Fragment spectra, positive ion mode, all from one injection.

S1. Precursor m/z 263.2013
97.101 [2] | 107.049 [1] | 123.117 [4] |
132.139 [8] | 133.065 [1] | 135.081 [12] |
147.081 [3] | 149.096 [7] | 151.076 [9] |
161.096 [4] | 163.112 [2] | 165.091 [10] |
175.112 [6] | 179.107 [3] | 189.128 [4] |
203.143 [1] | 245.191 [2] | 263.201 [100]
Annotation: Ion formula C17H27O2+; adduct and structure open. Observed at 19.7 min.
Fragment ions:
  97.101 = C7H13+
  107.049 = C7H7O+
  123.117 = C9H15+
  133.065 = C9H9O+
  135.081 = C9H11O+
  147.081 = C10H11O+
  149.096 = C10H13O+
  151.076 = C9H11O2+
  161.096 = C11H13O+
  163.112 = C11H15O+
  165.091 = C10H13O2+
  175.112 = C12H15O+
  179.107 = C11H15O2+
  189.128 = C13H17O+
  203.143 = C14H19O+
  245.191 = C17H25O+
  263.201 = C17H27O2+ (precursor)

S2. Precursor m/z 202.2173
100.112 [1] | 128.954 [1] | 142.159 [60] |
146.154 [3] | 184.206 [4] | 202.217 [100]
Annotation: Likely formula C12H27NO ([M+H]+, ion C12H28NO+). Observed at 21.4 min.
Fragment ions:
  142.159 = C9H20N+
  146.154 = C8H20NO+
  184.206 = C12H26N+
  202.217 = C12H28NO+ (precursor)

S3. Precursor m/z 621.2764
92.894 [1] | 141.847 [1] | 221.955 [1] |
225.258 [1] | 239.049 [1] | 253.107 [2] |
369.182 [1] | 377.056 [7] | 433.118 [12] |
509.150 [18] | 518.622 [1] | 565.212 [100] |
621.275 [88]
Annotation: Formula only (level 4): C28H44O15, [M+H]+. Observed at 17.8 min.
Fragment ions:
  377.056 = C10H17O15+
  433.118 = C14H25O15+
  509.150 = C20H29O15+
  565.212 = C24H37O15+
  621.275 = C28H45O15+ (precursor)

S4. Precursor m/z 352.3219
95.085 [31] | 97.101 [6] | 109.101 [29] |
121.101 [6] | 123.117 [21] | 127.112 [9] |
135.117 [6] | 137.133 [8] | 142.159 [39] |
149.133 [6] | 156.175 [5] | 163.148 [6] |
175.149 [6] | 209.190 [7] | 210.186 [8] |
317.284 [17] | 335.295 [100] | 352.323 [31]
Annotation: Ion formula C22H42NO2+; adduct and structure open. Observed at 20.5 min.
Fragment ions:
  95.085 = C7H11+
  97.101 = C7H13+
  109.101 = C8H13+
  121.101 = C9H13+
  123.117 = C9H15+
  127.112 = C8H15O+
  135.117 = C10H15+
  137.133 = C10H17+
  142.159 = C9H20N+
  149.133 = C11H17+
  156.175 = C10H22N+
  163.148 = C12H19+
  175.149 = C13H19+
  209.190 = C14H25O+
  210.186 = C13H24NO+
  317.284 = C22H37O+
  335.295 = C22H39O2+
  352.323 = C22H42NO2+ (precursor)

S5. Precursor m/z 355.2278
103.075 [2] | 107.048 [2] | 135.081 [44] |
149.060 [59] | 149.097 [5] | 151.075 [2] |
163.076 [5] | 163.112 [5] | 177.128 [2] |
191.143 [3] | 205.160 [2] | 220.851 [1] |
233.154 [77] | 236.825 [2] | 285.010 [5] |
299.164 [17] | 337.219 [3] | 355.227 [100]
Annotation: Ion formula C23H31O3+; adduct and structure open. Observed at 19.5 min.
Fragment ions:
  135.081 = C9H11O+
  149.060 = C9H9O2+
  149.097 = C10H13O+
  163.076 = C10H11O2+
  163.112 = C11H15O+
  233.154 = C15H21O2+
  299.164 = C19H23O3+
  355.227 = C23H31O3+ (precursor)

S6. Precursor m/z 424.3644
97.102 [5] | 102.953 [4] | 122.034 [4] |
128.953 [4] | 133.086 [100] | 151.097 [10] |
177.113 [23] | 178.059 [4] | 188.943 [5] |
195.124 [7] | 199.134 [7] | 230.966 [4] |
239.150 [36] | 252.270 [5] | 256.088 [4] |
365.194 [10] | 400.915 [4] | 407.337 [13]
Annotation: [M+NH4]+ of C22H46O6: Laureth-5, CCCCCCCCCCCCOCCOCCOCCOCCOCCO, or an isomer much like it. Likely class: Organooxygen compounds. Observed at 18.7 min.
Candidates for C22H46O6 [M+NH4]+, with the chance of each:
  Laureth-5, CCCCCCCCCCCCOCCOCCOCCOCCOCCO, p=0.43
  other, p=0.57
Fragment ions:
  97.102 = C7H13+
  151.097 = C6H15O4+
  195.124 = C8H19O5+
  199.134 = C11H19O3+
  239.150 = C10H23O6+
  407.337 = C22H47O6+

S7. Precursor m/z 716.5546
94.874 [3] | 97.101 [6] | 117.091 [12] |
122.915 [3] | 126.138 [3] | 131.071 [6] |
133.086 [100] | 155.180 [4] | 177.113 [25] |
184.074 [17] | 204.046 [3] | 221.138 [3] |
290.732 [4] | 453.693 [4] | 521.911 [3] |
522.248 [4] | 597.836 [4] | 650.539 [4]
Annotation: Likely formula C36H74O12 ([M+NH4]+, ion C36H78NO12+). Likely class: Organooxygen compounds. Observed at 21.4 min.
Candidates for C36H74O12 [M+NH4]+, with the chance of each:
  CCCCCCCCCCCCCCOCCOCCOCCOCCOCCOCCOCCOCCOCCOCCOCCO, p=0.52
  other, p=0.48
Fragment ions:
  97.101 = C7H13+
  117.091 = C6H13O2+
  131.071 = C6H11O3+
  133.086 = C6H13O3+
  177.113 = C8H17O4+
  184.074 = C9H12O4+•

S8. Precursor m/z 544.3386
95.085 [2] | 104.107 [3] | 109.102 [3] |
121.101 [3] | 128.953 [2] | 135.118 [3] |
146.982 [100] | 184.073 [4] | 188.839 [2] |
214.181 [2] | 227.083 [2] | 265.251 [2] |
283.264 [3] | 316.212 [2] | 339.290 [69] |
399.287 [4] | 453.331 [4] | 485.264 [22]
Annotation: Likely formula C26H52NO7P ([M+Na]+, ion C26H52NNaO7P+). Likely class: Glycerophospholipids. Observed at 19.5 min.
Fragment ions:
  146.982 = C2H5NaO4P+
  339.290 = C21H39O3+
  485.264 = C23H43NaO7P+

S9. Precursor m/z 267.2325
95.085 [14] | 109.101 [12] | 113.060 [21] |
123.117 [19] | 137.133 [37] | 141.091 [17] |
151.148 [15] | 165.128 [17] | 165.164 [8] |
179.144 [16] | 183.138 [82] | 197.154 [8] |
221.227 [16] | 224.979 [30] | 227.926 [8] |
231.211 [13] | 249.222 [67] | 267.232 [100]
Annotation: Ion formula C17H31O2+; adduct and structure open. Observed at 19.6 min.
Fragment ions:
  95.085 = C7H11+
  109.101 = C8H13+
  113.060 = C6H9O2+
  123.117 = C9H15+
  137.133 = C10H17+
  141.091 = C8H13O2+
  151.148 = C11H19+
  165.128 = C11H17O+
  165.164 = C12H21+
  179.144 = C12H19O+
  183.138 = C11H19O2+
  197.154 = C12H21O2+
  221.227 = C16H29+
  231.211 = C17H27+
  249.222 = C17H29O+
  267.232 = C17H31O2+ (precursor)

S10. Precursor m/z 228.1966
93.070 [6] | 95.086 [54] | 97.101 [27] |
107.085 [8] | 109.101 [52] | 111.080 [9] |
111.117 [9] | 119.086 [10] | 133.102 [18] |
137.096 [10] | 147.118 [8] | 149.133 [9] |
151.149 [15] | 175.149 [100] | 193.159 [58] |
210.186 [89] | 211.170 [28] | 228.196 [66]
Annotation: Ion formula C13H26NO2+; adduct and structure open. Likely class: Fatty Acyls. Observed at 20.5 min.
Fragment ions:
  93.070 = C7H9+
  95.086 = C7H11+
  97.101 = C7H13+
  107.085 = C8H11+
  109.101 = C8H13+
  111.080 = C7H11O+
  111.117 = C8H15+
  119.086 = C9H11+
  133.102 = C10H13+
  147.118 = C11H15+
  149.133 = C11H17+
  151.149 = C11H19+
  175.149 = C13H19+
  193.159 = C13H21O+
  210.186 = C13H24NO+
  211.170 = C13H23O2+
  228.196 = C13H26NO2+ (precursor)

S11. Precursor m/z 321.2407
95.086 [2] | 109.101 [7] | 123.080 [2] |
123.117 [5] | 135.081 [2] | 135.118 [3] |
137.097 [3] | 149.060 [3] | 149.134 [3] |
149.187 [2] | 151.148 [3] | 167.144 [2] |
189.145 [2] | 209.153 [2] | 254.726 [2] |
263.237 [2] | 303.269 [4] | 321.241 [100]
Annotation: Ion formula C18H34NaO3+; adduct and structure open. This ion alone may not settle the call. Observed at 17.5 min.
Fragment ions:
  95.086 = C7H11+
  109.101 = C8H13+
  123.080 = C8H11O+
  123.117 = C9H15+
  135.081 = C9H11O+
  135.118 = C10H15+
  137.097 = C9H13O+
  149.134 = C11H17+
  151.148 = C11H19+
  167.144 = C11H19O+
  209.153 = C11H22NaO2+
  263.237 = C18H31O+
  321.241 = C18H34NaO3+ (precursor)

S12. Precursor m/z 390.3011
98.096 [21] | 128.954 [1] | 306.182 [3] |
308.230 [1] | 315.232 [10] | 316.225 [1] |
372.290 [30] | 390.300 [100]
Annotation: Likely formula C24H39NO3 ([M+H]+, ion C24H40NO3+). Observed at 17.8 min.
Fragment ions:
  98.096 = C6H12N+
  315.232 = C21H31O2+
  372.290 = C24H38NO2+
  390.300 = C24H40NO3+ (precursor)

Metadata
Source: Homo sapiens
MS platform: LTQ Orbitrap Velos
Time: 48 h
Material: primary lung fibroblasts
Method: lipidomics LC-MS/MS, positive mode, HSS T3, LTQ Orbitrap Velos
Treatment: icMERS-CoV infection
Study: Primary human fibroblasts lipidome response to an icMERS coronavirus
